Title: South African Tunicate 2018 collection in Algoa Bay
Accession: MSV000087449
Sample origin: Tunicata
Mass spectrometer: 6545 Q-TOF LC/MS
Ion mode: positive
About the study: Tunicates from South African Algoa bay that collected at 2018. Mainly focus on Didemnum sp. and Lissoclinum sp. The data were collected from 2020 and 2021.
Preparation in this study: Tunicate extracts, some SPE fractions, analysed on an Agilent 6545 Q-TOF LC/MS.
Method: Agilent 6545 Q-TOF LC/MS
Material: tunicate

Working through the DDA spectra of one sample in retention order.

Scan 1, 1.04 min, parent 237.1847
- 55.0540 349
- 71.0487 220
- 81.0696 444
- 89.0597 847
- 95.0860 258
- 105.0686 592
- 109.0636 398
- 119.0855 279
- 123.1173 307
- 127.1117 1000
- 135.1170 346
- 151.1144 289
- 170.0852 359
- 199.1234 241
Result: The ion is C15H25O2+. Confidence 0.99.
Fragment ions: m/z 55.0540 C4H7+ (C11H18O2 lost); m/z 71.0487 C4H7O+ (C11H18O lost); m/z 81.0696 C6H9+ (C9H16O2 lost); m/z 95.0860 C7H11+ (C8H14O2 lost); m/z 119.0855 C9H11+ (C6H14O2 lost); m/z 123.1173 C9H15+ (C6H10O2 lost); m/z 127.1117 C8H15O+ (C7H10O lost); m/z 135.1170 C10H15+ (C5H10O2 lost)

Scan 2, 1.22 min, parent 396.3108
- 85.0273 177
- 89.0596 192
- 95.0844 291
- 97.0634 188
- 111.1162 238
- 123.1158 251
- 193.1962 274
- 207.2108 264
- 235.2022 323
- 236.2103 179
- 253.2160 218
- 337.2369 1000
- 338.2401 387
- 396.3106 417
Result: The ion is C23H42NO4+. Confidence 0.98.
Fragment ions: m/z 111.1162 C8H15+; m/z 123.1158 C9H15+; m/z 207.2108 C15H27+ (C8H15NO4 lost); m/z 253.2160 C16H29O2+ (C7H13NO2 lost); m/z 337.2369 C20H33O4+ (C3H9N lost); m/z 396.3106 C23H42NO4+ precursor

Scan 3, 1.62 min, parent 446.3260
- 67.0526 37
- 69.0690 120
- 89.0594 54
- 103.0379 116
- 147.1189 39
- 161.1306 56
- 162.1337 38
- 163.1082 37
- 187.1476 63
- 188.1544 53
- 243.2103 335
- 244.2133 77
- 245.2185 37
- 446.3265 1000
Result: The ion is C27H44NO4+. Confidence 0.96.
Fragment ions: m/z 69.0690 C5H9+; m/z 103.0379 C4H7O3+; m/z 187.1476 C14H19+; m/z 243.2103 C18H27+; m/z 446.3265 C27H44NO4+ precursor

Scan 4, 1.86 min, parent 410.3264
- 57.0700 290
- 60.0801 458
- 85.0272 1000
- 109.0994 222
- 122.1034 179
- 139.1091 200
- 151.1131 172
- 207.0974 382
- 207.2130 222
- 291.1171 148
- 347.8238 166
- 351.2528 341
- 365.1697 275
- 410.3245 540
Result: Level 3: CAR 17:2 | C24H43NO4 | [M+H]+. The chain is known only by its carbons and double bonds.
Fragment ions: m/z 57.0700 C4H9+; m/z 60.0801 C3H10N+; m/z 351.2528 C21H35O4+ (C3H9N lost); m/z 410.3245 C24H44NO4+ precursor

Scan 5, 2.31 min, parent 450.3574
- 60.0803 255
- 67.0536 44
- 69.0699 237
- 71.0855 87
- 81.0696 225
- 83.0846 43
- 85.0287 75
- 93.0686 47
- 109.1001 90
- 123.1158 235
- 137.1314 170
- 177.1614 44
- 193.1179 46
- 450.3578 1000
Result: The ion is C27H48NO4+. Confidence 0.96.
Fragment ions: m/z 60.0803 C3H10N+; m/z 67.0536 C5H7+; m/z 69.0699 C5H9+; m/z 71.0855 C5H11+; m/z 81.0696 C6H9+; m/z 83.0846 C6H11+; m/z 85.0287 C4H5O2+; m/z 109.1001 C8H13+; m/z 123.1158 C9H15+; m/z 450.3578 C27H48NO4+ precursor

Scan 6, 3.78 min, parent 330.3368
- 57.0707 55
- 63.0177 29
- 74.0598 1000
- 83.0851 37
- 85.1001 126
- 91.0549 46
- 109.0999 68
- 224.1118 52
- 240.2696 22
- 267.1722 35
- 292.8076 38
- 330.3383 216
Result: The ion is C20H44NO2+. Confidence 0.91.
Possible structures for C20H40O2 [M+NH4]+ (probability): 0.17 eicosanoate, CCCCCCCCCCCCCCCCCCCC(=O)O; 0.83 other
Fragment ions: m/z 57.0707 C4H9+; m/z 74.0598 C3H8NO+; m/z 85.1001 C6H13+; m/z 330.3383 C20H44NO2+ precursor

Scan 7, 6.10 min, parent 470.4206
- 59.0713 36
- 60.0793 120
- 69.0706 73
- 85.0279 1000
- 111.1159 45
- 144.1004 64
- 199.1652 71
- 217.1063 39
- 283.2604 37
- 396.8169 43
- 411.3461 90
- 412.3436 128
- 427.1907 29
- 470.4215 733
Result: Level 3: CAR 21:0 | C28H55NO4 | [M+H]+. Branching and the place of the chain on the backbone are not determined.
Fragment ions: m/z 69.0706 C5H9+; m/z 85.0279 C4H5O2+; m/z 111.1159 C8H15+; m/z 411.3461 C25H47O4+ (C3H9N lost); m/z 412.3436 C24H46NO4+ (C4H10 lost); m/z 470.4215 C28H56NO4+ precursor

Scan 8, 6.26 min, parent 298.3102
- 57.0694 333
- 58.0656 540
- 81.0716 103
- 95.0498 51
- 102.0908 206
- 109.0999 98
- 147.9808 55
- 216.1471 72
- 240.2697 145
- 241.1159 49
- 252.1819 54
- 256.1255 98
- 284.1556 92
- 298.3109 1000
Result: The ion is C19H40NO+. Confidence 0.98.
Fragment ions: m/z 57.0694 C4H9+; m/z 58.0656 C3H8N+; m/z 102.0908 C5H12NO+ (C14H28 lost); m/z 240.2697 C16H34N+ (C3H6O lost); m/z 298.3109 C19H40NO+ precursor

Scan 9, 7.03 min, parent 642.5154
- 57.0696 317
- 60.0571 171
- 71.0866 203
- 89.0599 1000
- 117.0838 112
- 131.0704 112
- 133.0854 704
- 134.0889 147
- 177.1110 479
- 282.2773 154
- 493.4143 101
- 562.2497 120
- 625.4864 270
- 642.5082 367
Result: Ion C33H72NO10+, likely [M+NH4]+ of C33H68O10; structure open. Confidence 0.91.
Possible structures for C33H68O10 [M+NH4]+ (probability): 0.30 CCCCCCCCCCCCCCCOCCOCCOCCOCCOCCOCCOCCOCCOCCO; 0.06 CCCCCCCCCCCCCOCCCCOCCOCCOCCOCCOCCOCCOCCOCCO; 0.04 CCCCCCCCOCCOCCOCCOCCOCCOCCOCCOCCOCCOCCCCCCC; 0.60 other
Fragment ions: m/z 57.0696 C4H9+; m/z 89.0599 C4H9O2+; m/z 131.0704 C6H11O3+; m/z 133.0854 C6H13O3+; m/z 177.1110 C8H17O4+; m/z 493.4143 C30H55NO4+•; m/z 625.4864 C33H69O10+ (NH3 lost); m/z 642.5082 C33H72NO10+ precursor

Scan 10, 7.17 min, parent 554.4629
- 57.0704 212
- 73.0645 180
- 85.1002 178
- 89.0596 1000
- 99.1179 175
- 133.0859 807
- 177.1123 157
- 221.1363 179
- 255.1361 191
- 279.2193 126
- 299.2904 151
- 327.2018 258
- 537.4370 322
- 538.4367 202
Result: Ion C29H64NO8+, likely [M+NH4]+ of C29H60O8; structure open. Confidence 0.91.
Possible structures for C29H60O8 [M+NH4]+ (probability): 0.48 CCCCCCCCCCCCCCCOCCOCCOCCOCCOCCOCCOCCO; 0.52 other
Fragment ions: m/z 57.0704 C4H9+; m/z 73.0645 C4H9O+; m/z 85.1002 C6H13+; m/z 279.2193 C17H29NO2+•; m/z 327.2018 C14H31O8+; m/z 537.4370 C29H61O8+ (NH3 lost)

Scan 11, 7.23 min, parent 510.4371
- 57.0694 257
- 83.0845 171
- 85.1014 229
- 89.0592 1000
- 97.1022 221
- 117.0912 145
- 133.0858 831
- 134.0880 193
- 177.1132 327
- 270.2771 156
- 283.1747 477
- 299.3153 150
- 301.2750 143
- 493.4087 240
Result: Ion C27H60NO7+, likely [M+NH4]+ of C27H56O7; structure open. Likely class: Organooxygen compounds. Confidence 0.94.
Possible structures for C27H56O7 [M+NH4]+ (probability): 0.50 CCCCCCCCCCCCCCCOCCOCCOCCOCCOCCOCCO; 0.50 other
Fragment ions: m/z 57.0694 C4H9+; m/z 83.0845 C6H11+; m/z 85.1014 C6H13+; m/z 117.0912 C6H13O2+; m/z 283.1747 C12H27O7+; m/z 493.4087 C27H57O7+ (NH3 lost)

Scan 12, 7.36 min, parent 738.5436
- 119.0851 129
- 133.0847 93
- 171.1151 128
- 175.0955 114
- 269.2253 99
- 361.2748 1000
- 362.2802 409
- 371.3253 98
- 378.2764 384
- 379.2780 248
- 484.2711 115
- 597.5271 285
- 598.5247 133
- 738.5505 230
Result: The ion is C42H77NO7P+. Likely class: Glycerophospholipids. Confidence 0.99.
Fragment ions: m/z 119.0851 C9H11+; m/z 175.0955 C8H15O4+; m/z 269.2253 C20H29+; m/z 361.2748 C23H37O3+; m/z 378.2764 C19H41NO4P+; m/z 597.5271 C40H69O3+ (C2H8NO4P lost); m/z 738.5505 C42H77NO7P+ precursor

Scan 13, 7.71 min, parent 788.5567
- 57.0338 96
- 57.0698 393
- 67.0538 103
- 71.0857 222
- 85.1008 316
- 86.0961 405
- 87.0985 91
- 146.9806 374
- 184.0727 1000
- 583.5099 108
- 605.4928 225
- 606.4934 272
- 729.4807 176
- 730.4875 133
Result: The ion is C44H80NNaO7P+. Confidence 0.91.
Fragment ions: m/z 57.0338 C3H5O+; m/z 57.0698 C4H9+; m/z 67.0538 C5H7+; m/z 71.0857 C5H11+; m/z 85.1008 C6H13+; m/z 86.0961 C5H12N+; m/z 583.5099 C39H67O3+; m/z 729.4807 C41H71NaO7P+ (C3H9N lost); m/z 730.4875 C41H72NaO7P+•

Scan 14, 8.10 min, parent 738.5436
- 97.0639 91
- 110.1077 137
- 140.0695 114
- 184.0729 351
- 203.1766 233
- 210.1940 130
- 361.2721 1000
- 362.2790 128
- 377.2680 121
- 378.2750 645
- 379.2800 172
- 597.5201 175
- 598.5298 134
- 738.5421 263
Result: The ion is C42H77NO7P+. Confidence 0.99.
Fragment ions: m/z 97.0639 C6H9O+; m/z 140.0695 C7H10NO2+; m/z 184.0729 C5H15NO4P+; m/z 361.2721 C23H37O3+; m/z 377.2680 C23H37O4+; m/z 378.2750 C19H41NO4P+; m/z 598.5298 C36H73NO3P+ (C6H4O4 lost); m/z 738.5421 C42H77NO7P+ precursor

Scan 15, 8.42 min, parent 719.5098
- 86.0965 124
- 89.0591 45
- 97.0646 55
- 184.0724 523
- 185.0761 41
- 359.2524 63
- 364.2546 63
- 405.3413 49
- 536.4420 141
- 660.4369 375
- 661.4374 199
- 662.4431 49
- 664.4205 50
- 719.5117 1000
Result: The ion is C39H73N2NaO6P+. Likely class: Sphingolipids. Confidence 0.99.
Fragment ions: m/z 86.0965 C5H12N+; m/z 97.0646 C6H9O+; m/z 660.4369 C36H64NNaO6P+ (C3H9N lost); m/z 719.5117 C39H73N2NaO6P+ precursor

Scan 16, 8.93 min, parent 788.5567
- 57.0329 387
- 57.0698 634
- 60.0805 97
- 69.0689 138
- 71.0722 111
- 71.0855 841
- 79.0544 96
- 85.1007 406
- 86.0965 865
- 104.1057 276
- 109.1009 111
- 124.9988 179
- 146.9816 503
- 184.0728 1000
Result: The ion is C44H80NNaO7P+. Confidence 0.91.
Fragment ions: m/z 57.0329 C3H5O+; m/z 57.0698 C4H9+; m/z 60.0805 C3H10N+; m/z 69.0689 C5H9+; m/z 71.0855 C5H11+; m/z 79.0544 C6H7+; m/z 85.1007 C6H13+; m/z 86.0965 C5H12N+; m/z 109.1009 C8H13+; m/z 146.9816 C2H5NaO4P+

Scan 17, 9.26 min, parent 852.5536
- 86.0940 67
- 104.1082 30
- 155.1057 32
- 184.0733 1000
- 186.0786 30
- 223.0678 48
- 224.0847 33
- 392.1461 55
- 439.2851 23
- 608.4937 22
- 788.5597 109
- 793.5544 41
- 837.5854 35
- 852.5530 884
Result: phosphatidylcholine; PC 42:11; C50H78NO8P; [M+H]+. Sum composition; the individual chains are not resolved.
Fragment ions: m/z 184.0733 C5H15NO4P+; m/z 392.1461 C16H27NO8P+; m/z 793.5544 C49H78O6P+ (CHNO2 lost); m/z 852.5530 C50H79NO8P+ precursor

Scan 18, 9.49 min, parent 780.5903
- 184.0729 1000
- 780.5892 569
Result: The ion is C45H83NO7P+. Confidence 0.99.
Fragment ions: m/z 184.0729 C5H15NO4P+; m/z 780.5892 C45H83NO7P+ precursor

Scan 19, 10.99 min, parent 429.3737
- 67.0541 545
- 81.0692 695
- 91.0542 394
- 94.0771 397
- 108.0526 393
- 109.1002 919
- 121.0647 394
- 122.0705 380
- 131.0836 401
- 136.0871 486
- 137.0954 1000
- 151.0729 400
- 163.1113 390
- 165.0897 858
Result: The ion is C29H49O2+. Confidence 0.95.
Fragment ions: m/z 67.0541 C5H7+; m/z 81.0692 C6H9+; m/z 91.0542 C7H7+; m/z 109.1002 C8H13+; m/z 121.0647 C8H9O+; m/z 137.0954 C9H13O+; m/z 163.1113 C11H15O+

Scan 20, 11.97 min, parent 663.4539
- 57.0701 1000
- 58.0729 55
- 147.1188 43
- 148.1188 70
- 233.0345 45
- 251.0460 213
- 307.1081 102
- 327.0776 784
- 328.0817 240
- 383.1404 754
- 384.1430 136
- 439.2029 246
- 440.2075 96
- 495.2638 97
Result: Ion C42H64O4P+, likely [M+H]+ of C42H63O4P; structure open. Confidence 0.96.
Possible structures for C42H63O4P [M+H]+ (probability): 0.47 Tris(2,4-di-tert-butylphenyl)phosphate, CC(C)(C)c1ccc(OP(=O)(Oc2ccc(C(C)(C)C)cc2C(C)(C)C)Oc2ccc(C(C)(C)C)cc2C(C)(C)C)c(C(C)(C)C)c1; 0.05 tris[2-(2,4,4-trimethylpentan-2-yl)phenyl] phosphate, CC(C)(C)CC(C)(C)c1ccccc1OP(=O)(Oc1ccccc1C(C)(C)CC(C)(C)C)Oc1ccccc1C(C)(C)CC(C)(C)C; 0.48 other
Fragment ions: m/z 57.0701 C4H9+; m/z 251.0460 C12H12O4P+; m/z 307.1081 C16H20O4P+; m/z 327.0776 C18H16O4P+; m/z 383.1404 C22H24O4P+; m/z 439.2029 C26H32O4P+; m/z 495.2638 C30H40O4P+ (C12H24 lost)

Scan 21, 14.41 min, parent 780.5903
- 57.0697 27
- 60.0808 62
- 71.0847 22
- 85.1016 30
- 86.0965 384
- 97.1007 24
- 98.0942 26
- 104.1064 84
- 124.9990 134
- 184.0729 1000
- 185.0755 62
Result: The ion is C45H83NO7P+. Confidence 0.99.
Fragment ions: m/z 60.0808 C3H10N+; m/z 86.0965 C5H12N+; m/z 104.1064 C5H14NO+; m/z 124.9990 C2H6O4P+; m/z 184.0729 C5H15NO4P+

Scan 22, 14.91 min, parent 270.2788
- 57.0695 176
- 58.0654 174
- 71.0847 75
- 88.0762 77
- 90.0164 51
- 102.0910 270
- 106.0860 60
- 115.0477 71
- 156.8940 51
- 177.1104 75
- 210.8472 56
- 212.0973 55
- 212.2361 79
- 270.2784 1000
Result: The ion is C17H36NO+. Confidence 0.93.
Fragment ions: m/z 57.0695 C4H9+; m/z 58.0654 C3H8N+; m/z 71.0847 C5H11+ (C12H25NO lost); m/z 88.0762 C4H10NO+ (C13H26 lost); m/z 102.0910 C5H12NO+ (C12H24 lost); m/z 212.2361 C14H30N+ (C3H6O lost); m/z 270.2784 C17H36NO+ precursor
